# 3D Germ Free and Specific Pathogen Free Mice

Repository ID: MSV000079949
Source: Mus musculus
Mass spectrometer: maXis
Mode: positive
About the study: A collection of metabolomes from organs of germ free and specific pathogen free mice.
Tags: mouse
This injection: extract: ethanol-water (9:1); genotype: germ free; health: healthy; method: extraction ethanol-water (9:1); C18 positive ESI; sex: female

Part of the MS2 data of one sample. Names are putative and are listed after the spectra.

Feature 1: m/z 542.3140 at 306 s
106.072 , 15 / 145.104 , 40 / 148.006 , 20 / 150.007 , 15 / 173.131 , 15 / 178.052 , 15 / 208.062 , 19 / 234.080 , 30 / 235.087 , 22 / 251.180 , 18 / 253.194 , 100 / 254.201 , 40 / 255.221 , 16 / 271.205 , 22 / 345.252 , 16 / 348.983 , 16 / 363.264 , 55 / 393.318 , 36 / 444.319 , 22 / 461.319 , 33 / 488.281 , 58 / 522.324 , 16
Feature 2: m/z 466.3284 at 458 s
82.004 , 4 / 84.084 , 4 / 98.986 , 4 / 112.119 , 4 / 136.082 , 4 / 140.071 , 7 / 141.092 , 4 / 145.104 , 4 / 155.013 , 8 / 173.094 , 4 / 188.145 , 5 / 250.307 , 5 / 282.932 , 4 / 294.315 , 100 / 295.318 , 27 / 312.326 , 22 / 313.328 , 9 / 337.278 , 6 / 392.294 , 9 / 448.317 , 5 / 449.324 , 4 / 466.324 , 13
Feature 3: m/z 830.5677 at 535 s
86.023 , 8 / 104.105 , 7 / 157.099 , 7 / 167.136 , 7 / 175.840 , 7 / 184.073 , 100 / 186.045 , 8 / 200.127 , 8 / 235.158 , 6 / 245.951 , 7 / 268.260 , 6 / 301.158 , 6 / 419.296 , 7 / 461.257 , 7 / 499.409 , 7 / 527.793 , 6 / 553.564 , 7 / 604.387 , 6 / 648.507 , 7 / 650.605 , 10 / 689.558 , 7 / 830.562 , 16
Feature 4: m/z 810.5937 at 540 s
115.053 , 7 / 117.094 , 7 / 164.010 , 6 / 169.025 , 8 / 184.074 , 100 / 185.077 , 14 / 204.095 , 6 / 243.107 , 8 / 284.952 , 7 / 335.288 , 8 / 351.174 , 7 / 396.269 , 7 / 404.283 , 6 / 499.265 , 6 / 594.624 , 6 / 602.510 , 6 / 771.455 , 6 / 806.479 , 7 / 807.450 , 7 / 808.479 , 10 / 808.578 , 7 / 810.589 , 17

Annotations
1 (542.3140): Ion formula C28H48NO7S+; adduct and structure open. Likely class: Steroids and steroid derivatives.
Assigned peaks: m/z 148.006 C4H6NO3S+; m/z 208.062 C10H10NO4+; m/z 234.080 C9H16NO4S+; m/z 251.180 C19H23+; m/z 253.194 C19H25+; m/z 271.205 C19H27O+; m/z 393.318 C25H45OS+ (loss of C3H3NO6); m/z 488.281 C28H42NO4S+ (loss of 3 H2O)
Candidates for C28H47NO7S [M+H]+, with the chance of each: CC1(CCC(=O)NCCS(=O)(=O)O)CCCC23C(O)CC4C(C(O)CC5CC(O)CCC54C)C2CCC13: 4%; CC(CCC(=O)NC1(CS(=O)(=O)O)CC1)C1CCC2C3C(O)CC4CC(O)CCC4(C)C3CC(O)C12C: 4%; CC(CCC(=O)N1CCC(S(=O)(=O)O)C1)C1CCC2C3C(O)CC4CC(O)CCC4(C)C3CC(O)C12C: 3%; none of these: 89%
2 (466.3284): Ion C23H49NO6P+, likely [M+H]+ of C23H48NO6P; structure open. Likely class: Glycerophospholipids.
Assigned peaks: m/z 140.071 C7H10NO2+; m/z 188.145 C13H18N+; m/z 294.315 C20H40N+ (loss of C3H9O6P); m/z 312.326 C20H42NO+ (loss of C3H7O5P); m/z 392.294 C20H43NO4P+ (loss of C3H6O2); m/z 448.317 C23H47NO5P+ (loss of H2O)
Candidates for C23H48NO6P [M+H]+, with the chance of each: CCCCCCCCC=CCCCCCCCCNCCOP(=O)(O)OCC(O)CO (in silico): 9%; none of these: 91%
3 (830.5677): Level 3: PC 40:8 | C48H80NO8P | [M+H]+.
Assigned peaks: m/z 86.023 C3H4NO2+; m/z 184.073 C5H15NO4P+; m/z 200.127 C10H18NO3+; m/z 301.158 C22H21O+; m/z 419.296 C29H39O2+; m/z 830.562 C48H81NO8P+ precursor
4 (810.5937): Ion formula C44H86NNaO8P+; adduct and structure open. Another ion of the same compound would help confirm this.
Assigned peaks: m/z 115.053 C9H7+; m/z 602.510 C36H69NNaO4+; m/z 810.589 C44H86NNaO8P+ precursor
